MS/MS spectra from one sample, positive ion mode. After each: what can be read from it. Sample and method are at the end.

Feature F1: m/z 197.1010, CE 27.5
peak_mz=70.0659 int=540
peak_mz=81.0341 int=470
peak_mz=82.0382 int=380
peak_mz=113.0825 int=1479
peak_mz=137.0688 int=4309 ion=C5H10N2NaO+ (loss of CH4N2O)
peak_mz=138.0528 int=5640 ion=C5H9NNaO2+ (loss of CH5N3)
peak_mz=162.0640 int=1470
peak_mz=179.0908 int=10000 ion=C6H12N4NaO+ (loss of H2O)
peak_mz=180.0746 int=3081 ion=C6H11N3NaO2+ (loss of NH3)
peak_mz=197.1025 int=3049 ion=C6H14N4NaO2+ (precursor)
Annotation: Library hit: Arginine; C6H14N4O2; [M+Na]+; N=C(N)NCCCC(N)C(=O)O. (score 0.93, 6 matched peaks).

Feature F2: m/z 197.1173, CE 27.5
peak_mz=81.0706 int=910 ion=C6H9+
peak_mz=91.0549 int=1410 ion=C7H7+
peak_mz=93.0705 int=2111 ion=C7H9+
peak_mz=95.0497 int=800 ion=C6H7O+
peak_mz=105.0703 int=2681 ion=C8H9+ (loss of C3H8O3)
peak_mz=107.0860 int=5952 ion=C8H11+ (loss of C3H6O3)
peak_mz=109.1017 int=980 ion=C8H13+ (loss of C3H4O3)
peak_mz=111.9849 int=850
peak_mz=119.0857 int=810 ion=C9H11+ (loss of C2H6O3)
peak_mz=132.9583 int=920
peak_mz=133.1014 int=6289 ion=C10H13+ (loss of CH2O2 + H2O)
peak_mz=135.1170 int=5562 ion=C10H15+ (loss of CH2O3)
peak_mz=150.9689 int=2300
peak_mz=155.9743 int=770
peak_mz=161.0962 int=3411 ion=C11H13O+ (loss of 2 H2O)
peak_mz=173.9851 int=1680
peak_mz=179.1068 int=10000 ion=C11H15O2+ (loss of H2O)
peak_mz=197.1175 int=9341 ion=C11H17O3+ (precursor)
Annotation: Loliolide, C11H16O3, [M+H]+, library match (level 2). SMILES CC1(C)CC(O)CC2(C)OC(=O)C=C12.

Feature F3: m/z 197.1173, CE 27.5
peak_mz=79.0549 int=580 ion=C6H7+
peak_mz=91.0549 int=1270 ion=C7H7+
peak_mz=93.0704 int=1720 ion=C7H9+
peak_mz=105.0703 int=2629 ion=C8H9+ (loss of C3H8O3)
peak_mz=107.0860 int=10000 ion=C8H11+ (loss of C3H6O3)
peak_mz=111.9845 int=580
peak_mz=119.0858 int=1410 ion=C9H11+ (loss of C2H6O3)
peak_mz=121.1015 int=1500
peak_mz=132.9585 int=810
peak_mz=133.1013 int=5469 ion=C10H13+ (loss of CH2O2 + H2O)
peak_mz=149.0960 int=950
peak_mz=150.9688 int=1550
peak_mz=151.1120 int=1660 ion=C10H15O+ (loss of CH2O2)
peak_mz=161.0962 int=1610 ion=C11H13O+ (loss of 2 H2O)
peak_mz=167.1068 int=2729
peak_mz=173.9850 int=1460
peak_mz=179.1068 int=4209 ion=C11H15O2+ (loss of H2O)
peak_mz=197.1174 int=7051 ion=C11H17O3+ (precursor)
Annotation: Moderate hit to Loliolide, CC1(C)CC(O)CC2(C)OC(=O)C=C12; C11H16O3 as [M+H]+. The formula is firmer than the structure.

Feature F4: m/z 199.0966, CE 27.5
peak_mz=67.0551 int=350
peak_mz=79.0549 int=1880 ion=C6H7+
peak_mz=81.0706 int=540 ion=C6H9+
peak_mz=91.0548 int=1300 ion=C7H7+
peak_mz=93.0705 int=3049 ion=C7H9+
peak_mz=95.0497 int=710 ion=C6H7O+
peak_mz=97.0654 int=320
peak_mz=98.9758 int=540
peak_mz=111.0445 int=360
peak_mz=116.9725 int=800
peak_mz=116.9862 int=520
peak_mz=121.0651 int=3789 ion=C8H9O+ (loss of C2H6O3)
peak_mz=123.0807 int=1390 ion=C8H11O+ (loss of C2H4O3)
peak_mz=134.9966 int=530
peak_mz=139.0755 int=2910 ion=C8H11O2+ (loss of C2H4O2)
peak_mz=149.0598 int=1120 ion=C9H9O2+ (loss of CH6O2)
peak_mz=167.0704 int=10000 ion=C9H11O3+ (loss of CH4O)
peak_mz=175.9855 int=660
Annotation: Ion C10H15O4+, likely [M+H]+ of C10H14O4; structure open.

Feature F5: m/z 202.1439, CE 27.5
peak_mz=55.0551 int=890 ion=C4H7+
peak_mz=70.0659 int=580
peak_mz=73.0655 int=1290 ion=C4H9O+
peak_mz=84.0814 int=7959 ion=C5H10N+
peak_mz=119.0191 int=350
peak_mz=130.0864 int=2380 ion=C6H12NO2+ (loss of C4H8O)
peak_mz=138.1277 int=850
peak_mz=156.1384 int=6909 ion=C9H18NO+ (loss of CH2O2)
peak_mz=184.1334 int=2020 ion=C10H18NO2+ (loss of H2O)
peak_mz=202.1438 int=10000 ion=C10H20NO3+ (precursor)
Annotation: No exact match. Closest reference: 1-acetylpiperidine-2-carboxylic acid, CC(=O)N1CCCCC1C(=O)O ([M+H]+ 172.0968), shifted by +30.0470 (+C2H6). Formula C10H19NO3, [M+H]+. Treat the relationship as a lead only. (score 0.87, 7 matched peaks).

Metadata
Organism listed for the study: Macadamia ternifolia
Mass spectrometer: Q Exactive
Project: Reference metabolome of Macadamia ternifolia, several tissues, redundant spectra removed
